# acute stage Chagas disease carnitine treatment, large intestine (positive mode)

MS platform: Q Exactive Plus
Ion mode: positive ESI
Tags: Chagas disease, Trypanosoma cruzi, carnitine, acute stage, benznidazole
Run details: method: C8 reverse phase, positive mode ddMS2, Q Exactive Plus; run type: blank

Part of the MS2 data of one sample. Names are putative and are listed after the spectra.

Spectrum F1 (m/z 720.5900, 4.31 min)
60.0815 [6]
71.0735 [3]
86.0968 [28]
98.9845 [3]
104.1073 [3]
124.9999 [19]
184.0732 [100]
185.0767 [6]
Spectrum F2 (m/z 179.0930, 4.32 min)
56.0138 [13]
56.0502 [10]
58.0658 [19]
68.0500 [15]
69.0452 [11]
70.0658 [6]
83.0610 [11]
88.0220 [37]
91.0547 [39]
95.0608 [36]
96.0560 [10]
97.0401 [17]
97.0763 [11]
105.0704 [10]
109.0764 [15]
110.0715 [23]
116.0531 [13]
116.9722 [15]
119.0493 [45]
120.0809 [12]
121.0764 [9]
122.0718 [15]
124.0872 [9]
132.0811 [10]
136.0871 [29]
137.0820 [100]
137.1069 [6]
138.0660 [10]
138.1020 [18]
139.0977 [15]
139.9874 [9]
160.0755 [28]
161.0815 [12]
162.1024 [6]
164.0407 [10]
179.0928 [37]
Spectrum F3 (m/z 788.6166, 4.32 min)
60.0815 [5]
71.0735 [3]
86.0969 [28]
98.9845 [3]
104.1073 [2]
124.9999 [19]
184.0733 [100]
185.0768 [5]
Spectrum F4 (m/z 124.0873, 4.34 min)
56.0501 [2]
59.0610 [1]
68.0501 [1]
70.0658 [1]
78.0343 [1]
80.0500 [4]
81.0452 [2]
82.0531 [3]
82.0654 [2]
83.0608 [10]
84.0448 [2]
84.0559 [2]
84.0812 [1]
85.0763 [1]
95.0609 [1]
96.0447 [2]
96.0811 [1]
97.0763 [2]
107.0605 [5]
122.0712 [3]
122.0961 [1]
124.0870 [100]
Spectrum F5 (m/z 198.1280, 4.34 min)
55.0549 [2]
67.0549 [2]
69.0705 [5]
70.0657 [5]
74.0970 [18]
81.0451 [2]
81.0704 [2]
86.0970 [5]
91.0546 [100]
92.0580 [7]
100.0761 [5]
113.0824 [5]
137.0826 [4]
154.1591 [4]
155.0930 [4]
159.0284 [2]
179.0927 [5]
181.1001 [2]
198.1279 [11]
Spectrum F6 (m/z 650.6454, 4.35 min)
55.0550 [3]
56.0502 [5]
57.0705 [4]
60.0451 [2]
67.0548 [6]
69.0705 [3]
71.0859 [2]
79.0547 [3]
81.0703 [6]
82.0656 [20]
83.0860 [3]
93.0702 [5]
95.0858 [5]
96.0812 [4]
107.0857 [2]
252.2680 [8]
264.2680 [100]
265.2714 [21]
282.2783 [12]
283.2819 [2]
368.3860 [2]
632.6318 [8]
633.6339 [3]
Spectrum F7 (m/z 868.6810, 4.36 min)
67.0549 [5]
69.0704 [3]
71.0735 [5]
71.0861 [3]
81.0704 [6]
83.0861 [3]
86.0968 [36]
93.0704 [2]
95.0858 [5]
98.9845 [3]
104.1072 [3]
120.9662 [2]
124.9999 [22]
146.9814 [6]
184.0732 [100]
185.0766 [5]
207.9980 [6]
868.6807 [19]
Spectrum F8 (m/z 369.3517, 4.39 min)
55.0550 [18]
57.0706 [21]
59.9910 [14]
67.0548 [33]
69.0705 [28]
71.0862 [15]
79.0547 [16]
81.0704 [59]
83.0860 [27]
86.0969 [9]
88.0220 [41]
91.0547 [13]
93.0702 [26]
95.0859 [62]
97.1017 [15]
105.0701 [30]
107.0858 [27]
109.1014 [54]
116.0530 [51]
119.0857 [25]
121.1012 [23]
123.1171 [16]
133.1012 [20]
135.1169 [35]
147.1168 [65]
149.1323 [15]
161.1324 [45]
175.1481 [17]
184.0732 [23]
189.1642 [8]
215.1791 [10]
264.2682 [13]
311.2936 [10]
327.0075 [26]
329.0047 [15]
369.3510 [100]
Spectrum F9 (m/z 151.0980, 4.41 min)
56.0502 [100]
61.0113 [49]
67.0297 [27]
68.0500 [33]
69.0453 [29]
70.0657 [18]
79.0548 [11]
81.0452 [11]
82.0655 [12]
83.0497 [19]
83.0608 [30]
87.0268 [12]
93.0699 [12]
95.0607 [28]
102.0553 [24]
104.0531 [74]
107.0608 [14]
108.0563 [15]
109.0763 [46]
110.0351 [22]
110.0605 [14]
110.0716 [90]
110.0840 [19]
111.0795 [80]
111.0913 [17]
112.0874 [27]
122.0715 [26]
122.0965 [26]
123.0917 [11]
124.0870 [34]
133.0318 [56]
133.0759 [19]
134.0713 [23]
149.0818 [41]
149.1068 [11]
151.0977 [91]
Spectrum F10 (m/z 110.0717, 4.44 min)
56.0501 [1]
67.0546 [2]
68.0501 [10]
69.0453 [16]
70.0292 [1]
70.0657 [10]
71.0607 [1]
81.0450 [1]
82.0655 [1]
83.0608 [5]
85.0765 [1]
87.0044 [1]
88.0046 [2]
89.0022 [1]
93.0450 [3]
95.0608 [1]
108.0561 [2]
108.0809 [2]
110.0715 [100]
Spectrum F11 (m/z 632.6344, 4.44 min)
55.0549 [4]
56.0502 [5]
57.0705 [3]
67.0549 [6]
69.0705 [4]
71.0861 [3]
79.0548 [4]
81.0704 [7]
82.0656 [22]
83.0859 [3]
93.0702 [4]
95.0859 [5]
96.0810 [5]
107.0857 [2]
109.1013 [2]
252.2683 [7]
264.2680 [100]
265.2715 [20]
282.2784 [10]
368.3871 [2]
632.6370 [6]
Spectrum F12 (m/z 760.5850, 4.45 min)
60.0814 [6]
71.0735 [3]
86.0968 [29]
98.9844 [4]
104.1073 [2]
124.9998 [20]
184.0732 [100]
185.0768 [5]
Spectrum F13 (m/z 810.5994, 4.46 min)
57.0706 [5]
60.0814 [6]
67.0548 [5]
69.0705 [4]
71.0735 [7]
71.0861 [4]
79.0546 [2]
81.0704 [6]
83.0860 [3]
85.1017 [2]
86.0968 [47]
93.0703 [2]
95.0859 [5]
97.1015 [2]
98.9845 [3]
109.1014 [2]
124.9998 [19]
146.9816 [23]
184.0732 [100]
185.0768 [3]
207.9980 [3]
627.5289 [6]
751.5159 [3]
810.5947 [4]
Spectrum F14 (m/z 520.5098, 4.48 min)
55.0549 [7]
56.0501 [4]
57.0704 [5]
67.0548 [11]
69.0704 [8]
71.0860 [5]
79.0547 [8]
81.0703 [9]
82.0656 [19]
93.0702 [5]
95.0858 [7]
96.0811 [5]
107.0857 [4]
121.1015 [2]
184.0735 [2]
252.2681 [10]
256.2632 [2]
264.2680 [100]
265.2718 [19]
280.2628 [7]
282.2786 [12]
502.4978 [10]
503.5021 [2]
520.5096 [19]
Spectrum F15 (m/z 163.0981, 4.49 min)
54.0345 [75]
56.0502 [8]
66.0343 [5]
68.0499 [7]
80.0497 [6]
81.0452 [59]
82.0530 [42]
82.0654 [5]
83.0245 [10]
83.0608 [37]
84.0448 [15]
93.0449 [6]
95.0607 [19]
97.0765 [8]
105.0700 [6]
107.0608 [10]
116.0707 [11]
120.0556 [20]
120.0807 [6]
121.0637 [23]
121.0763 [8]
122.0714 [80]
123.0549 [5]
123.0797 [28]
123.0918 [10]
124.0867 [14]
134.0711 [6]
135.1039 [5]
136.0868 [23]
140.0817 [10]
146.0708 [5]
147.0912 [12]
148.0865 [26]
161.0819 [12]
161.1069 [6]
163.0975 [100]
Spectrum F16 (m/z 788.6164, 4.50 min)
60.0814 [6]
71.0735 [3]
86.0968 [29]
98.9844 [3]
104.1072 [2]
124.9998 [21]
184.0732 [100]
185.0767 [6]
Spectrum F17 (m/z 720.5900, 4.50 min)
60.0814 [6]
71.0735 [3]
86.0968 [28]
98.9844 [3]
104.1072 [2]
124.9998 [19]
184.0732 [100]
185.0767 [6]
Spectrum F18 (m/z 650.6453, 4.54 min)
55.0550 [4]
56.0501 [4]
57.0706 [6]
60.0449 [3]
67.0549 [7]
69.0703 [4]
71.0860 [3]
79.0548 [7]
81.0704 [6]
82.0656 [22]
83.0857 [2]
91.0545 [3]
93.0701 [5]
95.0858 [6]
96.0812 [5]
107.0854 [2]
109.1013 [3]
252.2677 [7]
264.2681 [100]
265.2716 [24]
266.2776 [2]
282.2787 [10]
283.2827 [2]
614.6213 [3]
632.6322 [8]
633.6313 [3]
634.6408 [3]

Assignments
F1 (720.5900): Level 3: PC O-32:0 | C40H82NO7P | [M+H]+.
Peaks: 184.0732 C5H15NO4P+ | 124.9999 C2H6O4P+ | 86.0968 C5H12N+ | 60.0815 C3H10N+
F2 (179.0930): Tentative composition C8H11N4O+.
Peaks: 179.0928 C8H11N4O+ (precursor) | 160.0755 C8H8N4+• | 138.0660 C6H8N3O+ (C2H3N lost) | 137.0820 C6H9N4+ (C2H2O lost) | 136.0871 C7H10N3+ (HNCO lost) | 124.0872 C6H10N3+ (C2HNO lost) | 122.0718 C6H8N3+ (C2H3NO lost) | 121.0764 C7H9N2+ (CH2N2O lost) | 110.0715 C5H8N3+ (C3H3NO lost) | 109.0764 C6H9N2+ (C2H2N2O lost) | 97.0763 C5H9N2+ (C3H2N2O lost) | 97.0401 C4H5N2O+ (C4H6N2 lost) | 96.0560 C4H6N3+ (C4H5NO lost) | 95.0608 C5H7N2+ (C3H4N2O lost) | 83.0610 C4H7N2+ (C4H4N2O lost) | 70.0658 C4H8N+ | 69.0452 C3H5N2+ | 68.0500 C4H6N+ | 58.0658 C3H8N+ | 56.0502 C3H6N+ | 56.0138 C2H2NO+
F3 (788.6166): PC 36:1, C44H86NO8P, [M+H]+; phosphatidylcholine by its class-specific fragments.
Peaks: 184.0733 C5H15NO4P+ | 124.9999 C2H6O4P+ | 86.0969 C5H12N+ | 60.0815 C3H10N+
F4 (124.0873): The ion is C6H10N3+. Class: Diazines.
Peaks: 124.0870 C6H10N3+ (precursor) | 107.0605 C6H7N2+ (NH3 lost) | 97.0763 C5H9N2+ (HCN lost) | 95.0609 C5H7N2+ (CH3N lost) | 85.0763 C4H9N2+ (C2HN lost) | 84.0812 C5H10N+ (CN2 lost) | 84.0559 C3H6N3+ (C3H4 lost) | 83.0608 C4H7N2+ (C2H3N lost) | 82.0654 C5H8N+ (CH2N2 lost) | 81.0452 C4H5N2+ (C2H5N lost) | 80.0500 C5H6N+ (CH4N2 lost) | 78.0343 C5H4N+ (CH6N2 lost) | 70.0658 C4H8N+ (C2H2N2 lost) | 68.0501 C4H6N+ (C2H4N2 lost) | 59.0610 C2H7N2+ (C4H3N lost) | 56.0501 C3H6N+ (C3H4N2 lost)
F5 (198.1280): The ion is C14H16N+. Class: Benzene and substituted derivatives.
Peaks: 198.1279 C14H16N+ (precursor) | 91.0546 C7H7+ | 70.0657 C4H8N+ | 69.0705 C5H9+
F6 (650.6454): Cer 18:1;O2/24:0, C42H83NO3, [M+H]+; ceramide by its class-specific fragments.
Peaks: 96.0812 C6H10N+ | 95.0858 C7H11+ | 93.0702 C7H9+ | 82.0656 C5H8N+ | 81.0703 C6H9+ | 67.0548 C5H7+ | 57.0705 C4H9+ | 56.0502 C3H6N+
F7 (868.6810): Likely formula C50H94NO8P ([M+H]+, ion C50H95NO8P+). Class: Glycerophospholipids.
Peaks: 868.6807 C50H95NO8P+ (precursor) | 184.0732 C5H15NO4P+ | 124.9999 C2H6O4P+ | 95.0858 C7H11+ | 86.0968 C5H12N+ | 81.0704 C6H9+ | 67.0549 C5H7+
F8 (369.3517): Level 4: C27H45+.
Peaks: 369.3510 C27H45+ (precursor) | 215.1791 C16H23+ | 189.1642 C14H21+ | 175.1481 C13H19+ | 161.1324 C12H17+ | 149.1323 C11H17+ | 147.1168 C11H15+ | 135.1169 C10H15+ | 133.1012 C10H13+ | 123.1171 C9H15+ | 119.0857 C9H11+ | 109.1014 C8H13+ | 107.0858 C8H11+ | 105.0701 C8H9+ | 97.1017 C7H13+ | 95.0859 C7H11+ | 93.0702 C7H9+ | 91.0547 C7H7+ | 83.0860 C6H11+ | 81.0704 C6H9+ | 79.0547 C6H7+ | 71.0862 C5H11+ | 69.0705 C5H9+ | 67.0548 C5H7+ | 57.0706 C4H9+ | 55.0550 C4H7+
F9 (151.0980): The ion is C7H11N4+.
Peaks: 151.0977 C7H11N4+ (precursor) | 134.0713 C7H8N3+ (NH3 lost) | 124.0870 C6H10N3+ (HCN lost) | 122.0715 C6H8N3+ (CH3N lost) | 112.0874 C5H10N3+ (C2HN lost) | 111.0913 C6H11N2+ (CN2 lost) | 110.0716 C5H8N3+ (C2H3N lost) | 109.0763 C6H9N2+ (CH2N2 lost) | 108.0563 C5H6N3+ (C2H5N lost) | 107.0608 C6H7N2+ (CH4N2 lost) | 95.0607 C5H7N2+ (C2H4N2 lost) | 83.0608 C4H7N2+ (C3H4N2 lost) | 82.0655 C5H8N+ (C2H3N3 lost) | 81.0452 C4H5N2+ (C3H6N2 lost) | 70.0657 C4H8N+ (C3H3N3 lost) | 69.0453 C3H5N2+ (C4H6N2 lost) | 68.0500 C4H6N+ (C3H5N3 lost) | 67.0297 C3H3N2+ (C4H8N2 lost) | 56.0502 C3H6N+ (C4H5N3 lost)
F10 (110.0717): The ion is C5H8N3+.
Peaks: 110.0715 C5H8N3+ (precursor) | 93.0450 C5H5N2+ (NH3 lost) | 83.0608 C4H7N2+ (HCN lost) | 71.0607 C3H7N2+ (C2HN lost) | 70.0657 C4H8N+ (CN2 lost) | 69.0453 C3H5N2+ (C2H3N lost) | 68.0501 C4H6N+ (CH2N2 lost) | 56.0501 C3H6N+ (C2H2N2 lost)
F11 (632.6344): Lipid: Cer 18:1;O2/24:0 (C42H83NO3, [M+H-H2O]+).
Peaks: 632.6370 C42H82NO2+ (precursor) | 252.2683 C17H34N+ | 96.0810 C6H10N+ | 95.0859 C7H11+ | 93.0702 C7H9+ | 82.0656 C5H8N+ | 81.0704 C6H9+ | 79.0548 C6H7+ | 69.0705 C5H9+ | 67.0549 C5H7+ | 56.0502 C3H6N+ | 55.0549 C4H7+
F12 (760.5850): phosphatidylcholine; PC 34:1; C42H82NO8P; [M+H]+.
Peaks: 184.0732 C5H15NO4P+ | 124.9998 C2H6O4P+ | 86.0968 C5H12N+ | 60.0814 C3H10N+
F13 (810.5994): Likely formula C46H84NO8P ([M+H]+, ion C46H85NO8P+). Class: Glycerophospholipids.
Peaks: 810.5947 C46H85NO8P+ (precursor) | 184.0732 C5H15NO4P+ | 124.9998 C2H6O4P+ | 95.0859 C7H11+ | 86.0968 C5H12N+ | 81.0704 C6H9+ | 69.0705 C5H9+ | 67.0548 C5H7+ | 60.0814 C3H10N+ | 57.0706 C4H9+
F14 (520.5098): Lipid: Cer 18:1;O2/16:0 (C34H67NO3, [M+H-H2O]+).
Peaks: 520.5096 C34H66NO2+ (precursor) | 107.0857 C8H11+ | 96.0811 C6H10N+ | 95.0858 C7H11+ | 93.0702 C7H9+ | 82.0656 C5H8N+ | 81.0703 C6H9+ | 79.0547 C6H7+ | 71.0860 C5H11+ | 69.0704 C5H9+ | 67.0548 C5H7+ | 57.0704 C4H9+ | 56.0501 C3H6N+ | 55.0549 C4H7+
F15 (163.0981): The ion is C8H11N4+.
Peaks: 163.0975 C8H11N4+ (precursor) | 146.0708 C8H8N3+ (NH3 lost) | 136.0868 C7H10N3+ (HCN lost) | 134.0711 C7H8N3+ (CH3N lost) | 124.0867 C6H10N3+ (C2HN lost) | 123.0918 C7H11N2+ (CN2 lost) | 123.0797 C6H9N3+• | 122.0714 C6H8N3+ (C2H3N lost) | 121.0763 C7H9N2+ (CH2N2 lost) | 121.0637 C6H7N3+• | 120.0556 C6H6N3+ (C2H5N lost) | 107.0608 C6H7N2+ (C2H4N2 lost) | 97.0765 C5H9N2+ (C3H2N2 lost) | 95.0607 C5H7N2+ (C3H4N2 lost) | 93.0449 C5H5N2+ (C3H6N2 lost) | 83.0608 C4H7N2+ (C4H4N2 lost) | 82.0654 C5H8N+ (C3H3N3 lost) | 81.0452 C4H5N2+ (C4H6N2 lost) | 80.0497 C5H6N+ (C3H5N3 lost) | 68.0499 C4H6N+ (C4H5N3 lost) | 66.0343 C4H4N+ (C4H7N3 lost) | 56.0502 C3H6N+ | 54.0345 C3H4N+
F16 (788.6164): [M+H]+ of PC 36:1, C44H86NO8P (rule-based lipid annotation).
Peaks: 184.0732 C5H15NO4P+ | 124.9998 C2H6O4P+ | 86.0968 C5H12N+ | 60.0814 C3H10N+
F17 (720.5900): ether phosphatidylcholine; PC O-32:0; C40H82NO7P; [M+H]+.
Peaks: 184.0732 C5H15NO4P+ | 124.9998 C2H6O4P+ | 86.0968 C5H12N+ | 60.0814 C3H10N+
F18 (650.6453): Head-group and chain ions give ceramide: Cer 18:1;O2/24:0, C42H83NO3, [M+H]+.
Peaks: 96.0812 C6H10N+ | 95.0858 C7H11+ | 93.0701 C7H9+ | 82.0656 C5H8N+ | 81.0704 C6H9+ | 79.0548 C6H7+ | 67.0549 C5H7+ | 57.0706 C4H9+ | 56.0501 C3H6N+
